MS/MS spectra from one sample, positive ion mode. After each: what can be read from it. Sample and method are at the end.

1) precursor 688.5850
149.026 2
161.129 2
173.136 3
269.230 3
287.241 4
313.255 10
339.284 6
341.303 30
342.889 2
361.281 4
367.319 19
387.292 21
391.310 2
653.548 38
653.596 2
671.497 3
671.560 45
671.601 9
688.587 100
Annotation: diacylglycerol; DG 40:5; C43H74O5; [M+NH4]+. tR 490 s.
Peak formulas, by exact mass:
  341.303 C21H41O3+
  367.319 C23H43O3+
  387.292 C25H39O3+
  653.548 C43H73O4+ (loss of H2O + NH3)
  671.560 C43H75O5+ (loss of NH3)
  688.587 C43H78NO5+ (precursor)

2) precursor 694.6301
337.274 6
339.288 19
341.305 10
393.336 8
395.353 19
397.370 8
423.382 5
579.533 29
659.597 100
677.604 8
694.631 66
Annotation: C43H84NO5+; most likely C43H80O5 as [M+NH4]+. No structure assigned. tR 539 s.
Peak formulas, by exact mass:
  337.274 C21H37O3+
  339.288 C21H39O3+
  341.305 C21H41O3+
  393.336 C25H45O3+
  395.353 C25H47O3+
  397.370 C25H49O3+
  423.382 C27H51O3+
  579.533 C37H71O4+
  659.597 C43H79O4+ (loss of H2O + NH3)
  677.604 C43H81O5+ (loss of NH3)
  694.631 C43H84NO5+ (precursor)

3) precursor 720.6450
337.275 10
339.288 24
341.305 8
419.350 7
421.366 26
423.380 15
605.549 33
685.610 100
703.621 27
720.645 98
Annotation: DG 42:3, C45H82O5, [M+NH4]+; diacylglycerol by its class-specific fragments. Only the total of carbons and double bonds is known. tR 540 s.
Peak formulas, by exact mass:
  337.275 C21H37O3+
  339.288 C21H39O3+
  341.305 C21H41O3+
  419.350 C27H47O3+
  421.366 C27H49O3+
  423.380 C27H51O3+
  605.549 C39H73O4+
  685.610 C45H81O4+ (loss of H2O + NH3)
  703.621 C45H83O5+ (loss of NH3)
  720.645 C45H86NO5+ (precursor)

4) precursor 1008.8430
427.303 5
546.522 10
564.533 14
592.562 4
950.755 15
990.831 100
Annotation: C60H114NO10+; most likely C60H113NO10 as [M+H]+. No structure assigned. Class: Sphingolipids. tR 550 s.
Peak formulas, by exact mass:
  427.303 C24H43O6+
  564.533 C36H70NO3+
  592.562 C38H74NO3+
  990.831 C60H112NO9+ (loss of H2O)
Candidates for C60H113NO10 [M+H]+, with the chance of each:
  CCCCCCC=CCCCCCCCCCC(=O)OC1C(OCC(NC(=O)C(O)CCCCCCCCCCCCCCCC)C(O)C=CCCCCCCCCCCCCC)OC(CO)C(O)C1O, p=0.50
  none of these, p=0.50

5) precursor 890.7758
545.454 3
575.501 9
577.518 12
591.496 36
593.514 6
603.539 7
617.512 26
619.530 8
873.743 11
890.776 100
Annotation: Ion formula C55H104NO7+; adduct and structure open. tR 572 s.
Peak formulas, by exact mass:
  545.454 C35H61O4+
  575.501 C37H67O4+
  577.518 C37H69O4+
  591.496 C37H67O5+
  593.514 C37H69O5+
  603.539 C39H71O4+
  617.512 C39H69O5+
  619.530 C39H71O5+
  890.776 C55H104NO7+ (precursor)

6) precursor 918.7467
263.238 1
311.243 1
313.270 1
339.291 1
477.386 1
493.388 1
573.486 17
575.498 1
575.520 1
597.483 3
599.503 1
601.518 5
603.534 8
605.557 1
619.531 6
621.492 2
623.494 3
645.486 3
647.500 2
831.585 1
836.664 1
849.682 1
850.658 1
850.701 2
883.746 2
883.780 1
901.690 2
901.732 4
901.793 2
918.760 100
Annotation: Best ion formula, uncertain: C59H100NO6+. tR 595 s.
Peak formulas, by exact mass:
  263.238 C18H31O+
  493.388 C30H53O5+
  573.486 C37H65O4+
  597.483 C39H65O4+
  599.503 C39H67O4+
  601.518 C39H69O4+
  603.534 C39H71O4+
  619.531 C39H71O5+
  621.492 C41H65O4+
  623.494 C40H65NO4+•
  645.486 C43H65O4+
  647.500 C43H67O4+
  850.701 C58H92NO3+ (loss of CH8O3)
  883.746 C59H97NO4+•
  901.732 C59H97O6+ (loss of NH3)
  918.760 C59H100NO6+ (precursor)

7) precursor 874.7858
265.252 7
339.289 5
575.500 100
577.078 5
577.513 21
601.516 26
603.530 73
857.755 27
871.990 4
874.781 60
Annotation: Level 3: TG 52:3 | C55H100O6 | [M+NH4]+. tR 620 s.
Peak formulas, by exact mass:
  265.252 C18H33O+
  339.289 C21H39O3+
  575.500 C37H67O4+
  601.516 C39H69O4+
  603.530 C39H71O4+
  857.755 C55H101O6+ (loss of NH3)
  874.781 C55H104NO6+ (precursor)

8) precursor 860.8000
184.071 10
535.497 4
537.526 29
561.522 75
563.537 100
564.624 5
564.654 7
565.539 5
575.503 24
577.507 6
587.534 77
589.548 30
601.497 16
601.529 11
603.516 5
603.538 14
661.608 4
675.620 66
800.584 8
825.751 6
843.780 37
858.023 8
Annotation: Ion formula C55H106NO5+; adduct and structure open. tR 648 s.
Peak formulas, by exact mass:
  537.526 C35H69O3+
  561.522 C37H69O3+
  563.537 C37H71O3+
  575.503 C37H67O4+
  603.538 C39H71O4+
  661.608 C43H81O4+
  675.620 C43H81NO4+•
  843.780 C55H103O5+ (loss of NH3)

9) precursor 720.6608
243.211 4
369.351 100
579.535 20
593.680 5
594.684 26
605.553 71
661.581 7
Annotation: Ion formula C49H86NO2+; adduct and structure open. tR 665 s.
Peak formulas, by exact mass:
  243.211 C18H27+
  369.351 C27H45+
  579.535 C40H69NO+•
  605.553 C42H71NO+•

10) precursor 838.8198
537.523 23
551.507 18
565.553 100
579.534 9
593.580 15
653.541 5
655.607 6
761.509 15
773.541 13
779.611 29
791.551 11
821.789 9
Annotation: Best ion formula, uncertain: C53H108NO5+. tR 672 s.
Peak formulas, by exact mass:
  537.523 C35H69O3+
  565.553 C37H73O3+
  821.789 C53H105O5+ (loss of NH3)

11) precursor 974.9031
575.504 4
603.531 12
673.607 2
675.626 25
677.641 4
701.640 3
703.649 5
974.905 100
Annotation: Best ion formula, uncertain: C62H120NO6+. tR 685 s.
Peak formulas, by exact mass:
  575.504 C37H67O4+
  603.531 C39H71O4+
  673.607 C44H81O4+
  675.626 C44H83O4+
  677.641 C44H85O4+
  701.640 C46H85O4+
  703.649 C45H85NO4+•
  974.905 C62H120NO6+ (precursor)

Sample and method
Source: Mus musculus
Material: dorsal root ganglia
Strain: C57BL/6
Time: 16 weeks of age
Treatment: control diet
Dataset: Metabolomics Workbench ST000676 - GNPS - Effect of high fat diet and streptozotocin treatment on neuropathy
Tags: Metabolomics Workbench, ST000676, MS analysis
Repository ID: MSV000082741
